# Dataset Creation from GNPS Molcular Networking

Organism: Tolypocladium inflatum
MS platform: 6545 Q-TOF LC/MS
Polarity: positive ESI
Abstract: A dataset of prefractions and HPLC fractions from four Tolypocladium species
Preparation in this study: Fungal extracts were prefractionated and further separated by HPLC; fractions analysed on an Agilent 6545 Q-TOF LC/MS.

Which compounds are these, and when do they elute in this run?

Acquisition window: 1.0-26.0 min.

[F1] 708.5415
mz = 252.230 | int = 34.0; mz = 259.240 | int = 13.1; mz = 276.266 | int = 61.8; mz = 510.464 | int = 34.0; mz = 511.469 | int = 19.7; mz = 528.475 | int = 72.1; mz = 529.477 | int = 29.4; mz = 530.486 | int = 23.8 | ion = C39H62+•; mz = 546.487 | int = 13.8 | ion = C35H64NO3+; mz = 708.538 | int = 100.0 | ion = C41H74NO8+ precursor
Annotation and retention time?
The ion is C41H74NO8+. Estimated probability 0.98. Retention time: 972 s.

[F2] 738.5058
mz = 55.055 | int = 45.7 | ion = C4H7+; mz = 67.054 | int = 71.9 | ion = C5H7+; mz = 69.070 | int = 53.5 | ion = C5H9+; mz = 79.054 | int = 33.3 | ion = C6H7+; mz = 81.069 | int = 97.2 | ion = C6H9+; mz = 83.085 | int = 23.2 | ion = C6H11+; mz = 93.069 | int = 100.0 | ion = C7H9+; mz = 95.086 | int = 41.5 | ion = C7H11+; mz = 109.101 | int = 52.0 | ion = C8H13+; mz = 121.100 | int = 34.7
Annotation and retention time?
The ion is C41H73NO8P+. Likely class: Glycerophospholipids. Estimated probability 1.00. Retention time: 995 s.

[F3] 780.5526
mz = 86.096 | int = 2.3; mz = 184.073 | int = 100.0 | ion = C5H15NO4P+; mz = 185.076 | int = 3.2; mz = 207.997 | int = 4.0; mz = 780.555 | int = 41.8 | ion = C44H79NO8P+ precursor
What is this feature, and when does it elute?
Likely formula C44H78NO8P ([M+H]+, ion C44H79NO8P+). Estimated probability 1.00. Retention time: 1035 s.

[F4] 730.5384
mz = 58.065 | int = 15.7 | ion = C3H8N+; mz = 60.081 | int = 18.3 | ion = C3H10N+; mz = 71.073 | int = 4.7; mz = 86.096 | int = 51.5 | ion = C5H12N+; mz = 124.999 | int = 22.5 | ion = C2H6O4P+; mz = 144.102 | int = 4.6 | ion = C7H14NO2+; mz = 184.074 | int = 100.0 | ion = C5H15NO4P+; mz = 185.077 | int = 7.4; mz = 236.148 | int = 59.5; mz = 472.363 | int = 6.1
What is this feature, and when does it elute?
PC 32:2, C40H76NO8P, [M+H]+; phosphatidylcholine by its class-specific fragments. Retention time: 1062 s.

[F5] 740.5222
mz = 67.054 | int = 36.7 | ion = C5H7+; mz = 79.053 | int = 41.8 | ion = C6H7+; mz = 81.070 | int = 100.0 | ion = C6H9+; mz = 93.069 | int = 38.3 | ion = C7H9+; mz = 95.085 | int = 73.3 | ion = C7H11+; mz = 121.101 | int = 31.8 | ion = C9H13+; mz = 123.117 | int = 31.3 | ion = C9H15+; mz = 135.117 | int = 28.0 | ion = C10H15+; mz = 599.502 | int = 96.7; mz = 600.505 | int = 37.3
What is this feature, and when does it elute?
PE 36:4, C41H74NO8P, [M+H]+; phosphatidylethanolamine by its class-specific fragments. Sum composition; the individual chains are not resolved. Retention time: 1095 s.

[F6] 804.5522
mz = 86.097 | int = 6.4 | ion = C5H12N+; mz = 146.982 | int = 6.1 | ion = C2H5NaO4P+; mz = 599.505 | int = 1.9 | ion = C39H67O4+; mz = 621.484 | int = 9.5; mz = 622.488 | int = 3.8; mz = 745.479 | int = 14.4 | ion = C41H71NaO8P+ loss of C3H9N; mz = 746.482 | int = 7.8; mz = 747.486 | int = 2.1; mz = 749.509 | int = 0.7 | ion = C41H75NaO8P+ loss of C3H5N; mz = 804.553 | int = 100.0 | ion = C44H80NNaO8P+ precursor
Which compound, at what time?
The ion is C44H80NNaO8P+. Estimated probability 0.99. Retention time: 1127 s.

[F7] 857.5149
mz = 57.070 | int = 4.8 | ion = C4H9+; mz = 69.070 | int = 3.9; mz = 95.084 | int = 4.5; mz = 283.019 | int = 100.0 | ion = C6H13NaO9P+; mz = 284.022 | int = 15.6; mz = 285.020 | int = 2.6; mz = 575.503 | int = 11.8; mz = 576.505 | int = 7.7; mz = 577.507 | int = 3.4; mz = 597.487 | int = 2.7
Identity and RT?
Likely formula C43H79O13P ([M+Na]+, ion C43H79NaO13P+). Likely class: Glycerophospholipids. Estimated probability 0.97. Retention time: 1126 s.

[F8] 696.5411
mz = 69.070 | int = 34.1 | ion = C5H9+; mz = 89.059 | int = 35.2; mz = 96.080 | int = 17.4; mz = 109.101 | int = 22.6 | ion = C8H13+; mz = 245.228 | int = 34.2; mz = 246.230 | int = 24.6; mz = 247.245 | int = 17.1; mz = 262.253 | int = 100.0 | ion = C18H32N+; mz = 276.271 | int = 61.5; mz = 277.272 | int = 18.8
Identity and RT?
The ion is C40H74NO8+. Likely class: Sphingolipids. Estimated probability 0.92. Retention time: 964 s.

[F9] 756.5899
mz = 184.073 | int = 100.0 | ion = C5H15NO4P+; mz = 185.075 | int = 10.9; mz = 276.268 | int = 12.2 | ion = C19H34N+; mz = 558.524 | int = 24.6 | ion = C37H68NO2+; mz = 559.527 | int = 12.5; mz = 576.535 | int = 32.7 | ion = C37H70NO3+; mz = 577.537 | int = 24.3; mz = 578.542 | int = 12.5; mz = 738.587 | int = 25.1; mz = 739.591 | int = 19.0
What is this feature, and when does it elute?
The ion is C43H83NO7P+. Likely class: Glycerophospholipids. Estimated probability 0.94. Retention time: 1146 s.

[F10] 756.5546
mz = 60.081 | int = 2.4; mz = 86.096 | int = 8.8 | ion = C5H12N+; mz = 124.999 | int = 2.7; mz = 184.073 | int = 100.0 | ion = C5H15NO4P+; mz = 185.076 | int = 4.7; mz = 236.149 | int = 3.5; mz = 480.366 | int = 4.1; mz = 498.378 | int = 13.2
Annotation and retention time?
[M+H]+ of PC 34:3, C42H78NO8P (rule-based lipid annotation). Sum composition; the individual chains are not resolved. Retention time: 1079 s.

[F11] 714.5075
mz = 69.070 | int = 2.1; mz = 93.070 | int = 2.4; mz = 133.101 | int = 2.6; mz = 137.132 | int = 2.1; mz = 573.491 | int = 100.0; mz = 574.495 | int = 56.7 | ion = C33H69NO4P+; mz = 575.499 | int = 13.0; mz = 599.506 | int = 5.1; mz = 600.508 | int = 5.3; mz = 714.511 | int = 4.1 | ion = C39H73NO8P+ precursor
Which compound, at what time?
Fragments are those of a phosphatidylethanolamine. Mass fits PE 34:3, C39H72NO8P, as [M+H]+. Sum composition; the individual chains are not resolved. Retention time: 1052 s.

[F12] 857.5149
mz = 57.071 | int = 18.1 | ion = C4H9+; mz = 67.054 | int = 16.9 | ion = C5H7+; mz = 71.087 | int = 19.2; mz = 83.085 | int = 21.3 | ion = C6H11+; mz = 85.101 | int = 17.1 | ion = C6H13+; mz = 95.085 | int = 20.0 | ion = C7H11+; mz = 109.102 | int = 11.2; mz = 203.054 | int = 20.4 | ion = C6H12NaO6+; mz = 265.007 | int = 13.1; mz = 283.020 | int = 100.0 | ion = C6H13NaO9P+
Identity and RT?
Likely formula C43H79O13P ([M+Na]+, ion C43H79NaO13P+). Estimated probability 0.91. Retention time: 1155 s.

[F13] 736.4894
mz = 120.966 | int = 5.5; mz = 164.008 | int = 31.7 | ion = C2H8NNaO4P+; mz = 573.482 | int = 3.0; mz = 595.470 | int = 8.3 | ion = C37H64NaO4+; mz = 596.474 | int = 5.3; mz = 598.488 | int = 2.1; mz = 599.502 | int = 2.1 | ion = C37H68NaO4+; mz = 693.450 | int = 9.1; mz = 694.447 | int = 7.8; mz = 736.488 | int = 100.0 | ion = C39H72NNaO8P+ precursor
What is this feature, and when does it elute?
Likely formula C39H72NO8P ([M+Na]+, ion C39H72NNaO8P+). Estimated probability 0.95. Retention time: 1041 s.

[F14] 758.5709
mz = 184.073 | int = 27.8 | ion = C5H15NO4P+; mz = 575.504 | int = 100.0 | ion = C37H67O4+; mz = 576.508 | int = 34.1; mz = 577.515 | int = 9.8; mz = 758.569 | int = 13.0 | ion = C42H81NO8P+ precursor
Which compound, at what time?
Likely formula C42H80NO8P ([M+H]+, ion C42H81NO8P+). Estimated probability 0.90. Retention time: 930 s.

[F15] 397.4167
mz = 57.071 | int = 12.1 | ion = C4H9+; mz = 71.085 | int = 3.8 | ion = C5H11+; mz = 85.101 | int = 4.3 | ion = C6H13+; mz = 130.159 | int = 25.5 | ion = C8H20N+; mz = 131.162 | int = 1.6; mz = 186.221 | int = 12.1 | ion = C12H28N+; mz = 187.225 | int = 2.2; mz = 242.285 | int = 10.7 | ion = C16H36N+; mz = 243.288 | int = 2.6; mz = 397.417 | int = 100.0 | ion = C25H53N2O+ precursor
Identity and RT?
Likely formula C25H52N2O ([M+H]+, ion C25H53N2O+). Likely class: Organic carbonic acids and derivatives. Estimated probability 0.97. Retention time: 1043 s.
Candidates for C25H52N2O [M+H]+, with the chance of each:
- CCCCCCCCCCCCCCCCNC(=O)NCCCCCCCC (in silico) (21%)
- 1,1,3-tris(2-ethylhexyl)urea, CCCCC(CC)CNC(=O)N(CC(CC)CCCC)CC(CC)CCCC (4%)
- not listed (75%)

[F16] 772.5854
mz = 86.097 | int = 2.3; mz = 184.073 | int = 100.0 | ion = C5H15NO4P+; mz = 185.076 | int = 5.7; mz = 772.587 | int = 44.7 | ion = C43H83NO8P+ precursor
What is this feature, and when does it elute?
The ion is C43H83NO8P+. Estimated probability 1.00. Retention time: 948 s.

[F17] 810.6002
mz = 184.074 | int = 100.0 | ion = C5H15NO4P+; mz = 185.079 | int = 2.6; mz = 207.998 | int = 4.5; mz = 388.184 | int = 2.1; mz = 559.322 | int = 2.0; mz = 643.412 | int = 3.6; mz = 810.600 | int = 57.1 | ion = C46H85NO8P+ precursor
What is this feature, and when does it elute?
phosphatidylcholine; PC 38:4; C46H84NO8P; [M+H]+. Sum composition; the individual chains are not resolved. Retention time: 934 s.

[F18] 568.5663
mz = 57.070 | int = 16.9 | ion = C4H9+; mz = 71.086 | int = 18.6 | ion = C5H11+; mz = 88.078 | int = 16.7; mz = 95.086 | int = 19.9 | ion = C7H11+; mz = 283.264 | int = 36.1 | ion = C18H35O2+; mz = 284.294 | int = 100.0 | ion = C18H38NO+; mz = 285.298 | int = 30.6; mz = 311.295 | int = 50.3 | ion = C20H39O2+; mz = 312.326 | int = 44.5 | ion = C20H42NO+; mz = 313.329 | int = 22.2
Which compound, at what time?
The ion is C36H74NO3+. Estimated probability 0.99. Retention time: 959 s.
